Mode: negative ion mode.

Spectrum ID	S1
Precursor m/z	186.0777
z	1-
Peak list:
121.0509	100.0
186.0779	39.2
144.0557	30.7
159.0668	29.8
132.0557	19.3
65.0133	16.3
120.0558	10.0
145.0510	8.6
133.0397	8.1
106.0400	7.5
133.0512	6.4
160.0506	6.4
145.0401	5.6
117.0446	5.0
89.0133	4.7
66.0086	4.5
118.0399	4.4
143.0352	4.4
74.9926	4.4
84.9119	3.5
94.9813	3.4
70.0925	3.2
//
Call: Ion C9H8N5-, likely [M-H]- of C9H9N5; structure open. tR 1173 s. Energy setting: 35.
Annotated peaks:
- 186.0779: C9H8N5- (precursor)
- 159.0668: C8H7N4- (loss of HCN)
- 145.0510: C7H5N4- (loss of C2H3N)
- 144.0557: C8H6N3- (loss of CH2N2)
- 133.0512: C6H5N4- (loss of C3H3N)
- 132.0557: C7H6N3- (loss of C2H2N2)
- 121.0509: C5H5N4- (loss of C4H3N)
- 120.0558: C6H6N3- (loss of C3H2N2)
- 118.0399: C6H4N3- (loss of C3H4N2)
- 117.0446: C7H5N2- (loss of C2H3N3)
- 106.0400: C5H4N3- (loss of C4H4N2)
- 65.0133: C3HN2- (loss of C6H7N3)

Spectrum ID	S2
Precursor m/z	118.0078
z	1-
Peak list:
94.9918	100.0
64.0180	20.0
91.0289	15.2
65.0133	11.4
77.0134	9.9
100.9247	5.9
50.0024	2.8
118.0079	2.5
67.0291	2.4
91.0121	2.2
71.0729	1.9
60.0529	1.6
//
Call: Not annotated. tR 1185 s. Energy setting: 35.

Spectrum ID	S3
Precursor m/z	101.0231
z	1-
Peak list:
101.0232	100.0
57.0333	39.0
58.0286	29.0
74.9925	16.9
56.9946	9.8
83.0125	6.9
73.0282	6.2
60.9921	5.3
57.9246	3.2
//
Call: The ion is C4H5O3-. tR 1219 s. Energy setting: 35.
Annotated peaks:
- 101.0232: C4H5O3- (precursor)
- 83.0125: C4H3O2- (loss of H2O)
- 73.0282: C3H5O2- (loss of CO)
- 60.9921: CHO3- (loss of C3H4)
- 57.0333: C3H5O- (loss of CO2)

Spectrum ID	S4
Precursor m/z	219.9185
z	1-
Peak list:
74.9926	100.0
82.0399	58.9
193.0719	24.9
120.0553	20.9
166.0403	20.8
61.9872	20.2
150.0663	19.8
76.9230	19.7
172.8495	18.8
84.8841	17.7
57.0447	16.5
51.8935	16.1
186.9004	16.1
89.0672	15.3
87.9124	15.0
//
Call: Unassigned. tR 1219 s. Energy setting: 35.

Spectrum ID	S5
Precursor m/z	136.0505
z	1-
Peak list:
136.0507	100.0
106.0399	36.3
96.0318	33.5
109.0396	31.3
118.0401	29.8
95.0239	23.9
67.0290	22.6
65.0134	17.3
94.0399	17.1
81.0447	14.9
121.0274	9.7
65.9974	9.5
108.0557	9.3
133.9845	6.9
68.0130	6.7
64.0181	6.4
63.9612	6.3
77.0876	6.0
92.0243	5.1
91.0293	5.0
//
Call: Best ion formula, uncertain: C6H6N3O-. Possibly formed in the source. tR 1241 s. Energy setting: 35.
Annotated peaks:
- 136.0507: C6H6N3O- (precursor)
- 121.0274: C5H3N3O-•
- 118.0401: C6H4N3- (loss of H2O)
- 109.0396: C5H5N2O- (loss of HCN)
- 108.0557: C5H6N3- (loss of CO)
- 106.0399: C5H4N3- (loss of CH2O)
- 96.0318: C4H4N2O-•
- 95.0239: C4H3N2O- (loss of C2H3N)
- 94.0399: C4H4N3- (loss of C2H2O)
- 92.0243: C4H2N3- (loss of C2H4O)
- 91.0293: C5H3N2- (loss of CH3NO)
- 81.0447: C4H5N2- (loss of C2HNO)
- 68.0130: C3H2NO- (loss of C3H4N2)
- 67.0290: C3H3N2- (loss of C3H3NO)
- 65.9974: C3NO- (loss of C3H6N2)
- 65.0134: C3HN2- (loss of C3H5NO)
- 64.0181: C4H2N- (loss of C2H4N2O)

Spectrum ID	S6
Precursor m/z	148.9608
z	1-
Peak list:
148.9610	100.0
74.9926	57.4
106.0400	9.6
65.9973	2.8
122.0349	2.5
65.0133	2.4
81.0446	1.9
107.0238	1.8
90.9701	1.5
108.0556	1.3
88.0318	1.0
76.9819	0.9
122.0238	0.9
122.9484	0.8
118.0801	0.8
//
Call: No annotation. tR 1261 s. Energy setting: 35.

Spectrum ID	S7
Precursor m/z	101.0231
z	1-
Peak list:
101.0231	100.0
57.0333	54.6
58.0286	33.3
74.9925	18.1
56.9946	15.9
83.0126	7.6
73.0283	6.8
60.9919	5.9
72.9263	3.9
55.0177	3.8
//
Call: The ion is C4H5O3-. tR 1274 s. Energy setting: 35.
Annotated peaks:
- 101.0231: C4H5O3- (precursor)
- 83.0126: C4H3O2- (loss of H2O)
- 73.0283: C3H5O2- (loss of CO)
- 60.9919: CHO3- (loss of C3H4)
- 57.0333: C3H5O- (loss of CO2)
- 55.0177: C3H3O- (loss of CH2O2)

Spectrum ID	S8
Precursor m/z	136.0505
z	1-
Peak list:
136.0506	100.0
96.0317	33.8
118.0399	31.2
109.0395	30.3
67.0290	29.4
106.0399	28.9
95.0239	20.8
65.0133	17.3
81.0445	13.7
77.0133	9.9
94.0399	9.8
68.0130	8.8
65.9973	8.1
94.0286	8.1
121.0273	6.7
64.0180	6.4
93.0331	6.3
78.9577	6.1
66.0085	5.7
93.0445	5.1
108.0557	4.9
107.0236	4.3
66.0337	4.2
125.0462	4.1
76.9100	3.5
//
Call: Best ion formula, uncertain: C6H6N3O-. Possibly formed in the source. tR 1297 s. Energy setting: 35.
Annotated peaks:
- 136.0506: C6H6N3O- (precursor)
- 121.0273: C5H3N3O-•
- 118.0399: C6H4N3- (loss of H2O)
- 109.0395: C5H5N2O- (loss of HCN)
- 108.0557: C5H6N3- (loss of CO)
- 107.0236: C5H3N2O- (loss of CH3N)
- 106.0399: C5H4N3- (loss of CH2O)
- 96.0317: C4H4N2O-•
- 95.0239: C4H3N2O- (loss of C2H3N)
- 94.0399: C4H4N3- (loss of C2H2O)
- 94.0286: C5H4NO- (loss of CH2N2)
- 93.0445: C5H5N2- (loss of HNCO)
- 81.0445: C4H5N2- (loss of C2HNO)
- 77.0133: C4HN2- (loss of C2H5NO)
- 68.0130: C3H2NO- (loss of C3H4N2)
- 67.0290: C3H3N2- (loss of C3H3NO)
- 66.0337: C4H4N- (loss of C2H2N2O)
- 65.9973: C3NO- (loss of C3H6N2)
- 65.0133: C3HN2- (loss of C3H5NO)
- 64.0180: C4H2N- (loss of C2H4N2O)

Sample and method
MS platform: Q Exactive
This injection: method: HILIC negative mode DDA; run type: standard; material: standard mix of compounds in water; chromatography: HILIC; SeQuant ZIC- pHILIC (150 x 2.1mm,5um); sample source: Standards
Project: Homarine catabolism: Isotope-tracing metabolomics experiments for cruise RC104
